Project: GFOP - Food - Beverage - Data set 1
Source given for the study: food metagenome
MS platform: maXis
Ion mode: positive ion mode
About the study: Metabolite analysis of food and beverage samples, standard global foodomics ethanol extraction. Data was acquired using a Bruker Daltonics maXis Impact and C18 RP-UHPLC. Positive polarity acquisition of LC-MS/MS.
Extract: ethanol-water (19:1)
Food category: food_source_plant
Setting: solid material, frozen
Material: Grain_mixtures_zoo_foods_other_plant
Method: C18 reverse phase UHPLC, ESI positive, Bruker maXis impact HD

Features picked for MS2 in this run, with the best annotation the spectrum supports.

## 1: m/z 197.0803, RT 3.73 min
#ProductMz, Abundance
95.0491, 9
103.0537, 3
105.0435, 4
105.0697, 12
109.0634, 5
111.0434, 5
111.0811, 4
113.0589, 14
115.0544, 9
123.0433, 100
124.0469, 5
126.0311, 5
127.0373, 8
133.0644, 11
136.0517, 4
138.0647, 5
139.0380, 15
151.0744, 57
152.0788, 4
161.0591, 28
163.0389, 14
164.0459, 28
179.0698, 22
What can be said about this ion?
Ion formula C10H13O4+; adduct and structure open. (p = 1.00).
Annotated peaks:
- 95.0491 = C6H7O+
- 105.0697 = C8H9+
- 109.0634 = C7H9O+
- 111.0434 = C6H7O2+
- 113.0589 = C6H9O2+
- 115.0544 = C9H7+
- 123.0433 = C7H7O2+
- 127.0373 = C6H7O3+
- 133.0644 = C9H9O+
- 139.0380 = C7H7O3+
- 151.0744 = C9H11O2+
- 161.0591 = C10H9O2+
- 163.0389 = C9H7O3+
- 179.0698 = C10H11O3+

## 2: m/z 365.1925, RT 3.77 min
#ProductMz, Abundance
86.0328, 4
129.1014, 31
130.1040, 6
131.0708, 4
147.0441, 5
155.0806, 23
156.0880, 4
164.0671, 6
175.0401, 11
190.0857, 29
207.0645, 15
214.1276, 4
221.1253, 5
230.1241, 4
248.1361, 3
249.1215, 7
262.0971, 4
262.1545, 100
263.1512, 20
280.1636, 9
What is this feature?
No confident match or formula.

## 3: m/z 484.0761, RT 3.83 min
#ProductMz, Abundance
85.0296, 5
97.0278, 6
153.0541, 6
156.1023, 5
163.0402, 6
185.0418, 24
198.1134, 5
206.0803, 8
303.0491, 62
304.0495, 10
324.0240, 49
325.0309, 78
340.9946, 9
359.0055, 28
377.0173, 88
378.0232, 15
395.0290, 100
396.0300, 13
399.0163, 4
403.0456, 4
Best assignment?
No annotation.

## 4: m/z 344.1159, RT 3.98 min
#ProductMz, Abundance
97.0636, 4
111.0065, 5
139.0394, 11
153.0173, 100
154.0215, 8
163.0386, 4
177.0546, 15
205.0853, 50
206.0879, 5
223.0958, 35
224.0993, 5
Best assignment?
No confident match or formula.

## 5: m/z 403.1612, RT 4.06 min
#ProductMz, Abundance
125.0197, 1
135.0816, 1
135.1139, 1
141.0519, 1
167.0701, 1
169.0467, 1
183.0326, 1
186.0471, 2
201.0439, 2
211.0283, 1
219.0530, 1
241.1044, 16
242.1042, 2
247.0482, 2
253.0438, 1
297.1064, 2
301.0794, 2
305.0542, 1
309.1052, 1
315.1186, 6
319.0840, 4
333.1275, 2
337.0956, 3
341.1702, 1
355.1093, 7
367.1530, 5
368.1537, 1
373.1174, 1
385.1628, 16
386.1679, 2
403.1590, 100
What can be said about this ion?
Unassigned.

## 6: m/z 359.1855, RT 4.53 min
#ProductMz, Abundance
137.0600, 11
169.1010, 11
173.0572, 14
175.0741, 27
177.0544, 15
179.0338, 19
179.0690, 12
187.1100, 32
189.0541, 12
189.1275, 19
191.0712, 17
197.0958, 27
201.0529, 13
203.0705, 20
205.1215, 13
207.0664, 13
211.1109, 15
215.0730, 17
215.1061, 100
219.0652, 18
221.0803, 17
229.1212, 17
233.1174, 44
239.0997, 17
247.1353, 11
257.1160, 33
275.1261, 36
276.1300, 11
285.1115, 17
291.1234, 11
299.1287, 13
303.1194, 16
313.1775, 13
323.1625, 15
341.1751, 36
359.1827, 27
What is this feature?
Ion formula C21H27O5+; adduct and structure open. (p = 1.00).
Annotated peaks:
- 137.0600 = C8H9O2+
- 169.1010 = C13H13+
- 175.0741 = C11H11O2+
- 177.0544 = C10H9O3+
- 179.0338 = C9H7O4+
- 179.0690 = C10H11O3+
- 187.1100 = C13H15O+
- 189.0541 = C11H9O3+
- 189.1275 = C13H17O+
- 197.0958 = C14H13O+
- 201.0529 = C12H9O3+
- 203.0705 = C12H11O3+
- 205.1215 = C13H17O2+
- 211.1109 = C15H15O+
- 215.1061 = C14H15O2+
- 219.0652 = C12H11O4+
- 221.0803 = C12H13O4+
- 229.1212 = C15H17O2+
- 233.1174 = C14H17O3+
- 257.1160 = C16H17O3+
- 275.1261 = C16H19O4+
- 285.1115 = C17H17O4+
- 291.1234 = C16H19O5+
- 299.1287 = C18H19O4+
- 303.1194 = C17H19O5+
- 313.1775 = C20H25O3+
- 323.1625 = C21H23O3+
- 341.1751 = C21H25O4+
- 359.1827 = C21H27O5+ (precursor)

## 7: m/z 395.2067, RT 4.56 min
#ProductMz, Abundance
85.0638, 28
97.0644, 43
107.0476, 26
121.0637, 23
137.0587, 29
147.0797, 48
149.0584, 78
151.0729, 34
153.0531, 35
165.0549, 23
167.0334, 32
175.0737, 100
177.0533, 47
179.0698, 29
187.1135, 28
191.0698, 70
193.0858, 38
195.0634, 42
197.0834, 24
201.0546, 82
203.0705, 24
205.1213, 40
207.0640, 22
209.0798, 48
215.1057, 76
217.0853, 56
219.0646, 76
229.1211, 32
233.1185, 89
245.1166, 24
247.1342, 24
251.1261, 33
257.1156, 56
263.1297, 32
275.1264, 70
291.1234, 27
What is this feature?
Ion C21H31O7+, likely [M+H]+ of C21H30O7; structure open. (p = 0.95).
Annotated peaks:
- 85.0638 = C5H9O+
- 97.0644 = C6H9O+
- 107.0476 = C7H7O+
- 121.0637 = C8H9O+
- 137.0587 = C8H9O2+
- 147.0797 = C10H11O+
- 149.0584 = C9H9O2+
- 153.0531 = C8H9O3+
- 165.0549 = C9H9O3+
- 167.0334 = C8H7O4+
- 175.0737 = C11H11O2+
- 177.0533 = C10H9O3+
- 179.0698 = C10H11O3+
- 191.0698 = C11H11O3+
- 193.0858 = C11H13O3+
- 195.0634 = C10H11O4+
- 201.0546 = C12H9O3+
- 203.0705 = C12H11O3+
- 205.1213 = C13H17O2+
- 207.0640 = C11H11O4+
- 209.0798 = C11H13O4+
- 215.1057 = C14H15O2+
- 217.0853 = C13H13O3+
- 219.0646 = C12H11O4+
- 229.1211 = C15H17O2+
- 245.1166 = C15H17O3+
- 251.1261 = C14H19O4+
- 275.1264 = C16H19O4+
- 291.1234 = C16H19O5+

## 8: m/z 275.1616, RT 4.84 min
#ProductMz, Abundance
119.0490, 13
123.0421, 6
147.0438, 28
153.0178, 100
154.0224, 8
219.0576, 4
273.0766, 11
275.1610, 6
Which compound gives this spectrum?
Unknown.

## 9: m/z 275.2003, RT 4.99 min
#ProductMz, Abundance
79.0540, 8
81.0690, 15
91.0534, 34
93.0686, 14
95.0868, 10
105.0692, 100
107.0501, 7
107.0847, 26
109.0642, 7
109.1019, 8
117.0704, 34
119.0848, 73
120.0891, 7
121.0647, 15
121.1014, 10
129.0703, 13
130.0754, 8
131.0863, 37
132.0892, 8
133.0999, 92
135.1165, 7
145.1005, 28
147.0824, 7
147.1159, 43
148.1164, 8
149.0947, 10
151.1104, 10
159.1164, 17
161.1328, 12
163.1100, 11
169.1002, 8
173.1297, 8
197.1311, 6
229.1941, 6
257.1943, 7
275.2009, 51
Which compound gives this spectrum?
Ion formula C18H27O2+; adduct and structure open. Class: Fatty Acyls. (p = 1.00).
Annotated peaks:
- 79.0540 = C6H7+
- 81.0690 = C6H9+
- 91.0534 = C7H7+
- 93.0686 = C7H9+
- 105.0692 = C8H9+
- 107.0847 = C8H11+
- 109.0642 = C7H9O+
- 109.1019 = C8H13+
- 117.0704 = C9H9+
- 119.0848 = C9H11+
- 121.0647 = C8H9O+
- 121.1014 = C9H13+
- 129.0703 = C10H9+
- 131.0863 = C10H11+
- 133.0999 = C10H13+
- 135.1165 = C10H15+
- 145.1005 = C11H13+
- 147.1159 = C11H15+
- 149.0947 = C10H13O+
- 151.1104 = C10H15O+
- 159.1164 = C12H15+
- 161.1328 = C12H17+
- 163.1100 = C11H15O+
- 197.1311 = C15H17+
- 229.1941 = C17H25+
- 275.2009 = C18H27O2+ (precursor)

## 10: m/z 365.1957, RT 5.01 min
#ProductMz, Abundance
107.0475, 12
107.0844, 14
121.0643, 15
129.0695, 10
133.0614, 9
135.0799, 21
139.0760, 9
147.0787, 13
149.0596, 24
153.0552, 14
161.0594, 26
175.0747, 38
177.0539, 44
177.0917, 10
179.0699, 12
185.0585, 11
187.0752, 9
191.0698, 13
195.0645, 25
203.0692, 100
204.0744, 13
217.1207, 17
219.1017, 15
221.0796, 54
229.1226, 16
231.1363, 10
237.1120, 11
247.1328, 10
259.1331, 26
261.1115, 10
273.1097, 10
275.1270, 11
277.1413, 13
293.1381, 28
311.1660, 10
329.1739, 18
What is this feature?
Ion C20H29O6+, likely [M+H]+ of C20H28O6; structure open. (p = 0.75).
Annotated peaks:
- 107.0475 = C7H7O+
- 107.0844 = C8H11+
- 121.0643 = C8H9O+
- 129.0695 = C10H9+
- 135.0799 = C9H11O+
- 139.0760 = C8H11O2+
- 147.0787 = C10H11O+
- 149.0596 = C9H9O2+
- 153.0552 = C8H9O3+
- 161.0594 = C10H9O2+
- 175.0747 = C11H11O2+
- 177.0539 = C10H9O3+
- 179.0699 = C10H11O3+
- 185.0585 = C12H9O2+
- 187.0752 = C12H11O2+
- 191.0698 = C11H11O3+
- 195.0645 = C10H11O4+
- 203.0692 = C12H11O3+
- 217.1207 = C14H17O2+
- 219.1017 = C13H15O3+
- 221.0796 = C12H13O4+
- 229.1226 = C15H17O2+
- 231.1363 = C15H19O2+
- 237.1120 = C13H17O4+
- 247.1328 = C15H19O3+
- 259.1331 = C16H19O3+
- 261.1115 = C15H17O4+
- 275.1270 = C16H19O4+
- 277.1413 = C16H21O4+
- 293.1381 = C16H21O5+
- 329.1739 = C20H25O4+

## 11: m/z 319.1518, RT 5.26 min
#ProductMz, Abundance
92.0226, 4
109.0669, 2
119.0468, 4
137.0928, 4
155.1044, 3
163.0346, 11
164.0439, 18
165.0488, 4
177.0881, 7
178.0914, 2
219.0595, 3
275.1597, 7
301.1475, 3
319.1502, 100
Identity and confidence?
Not annotated.
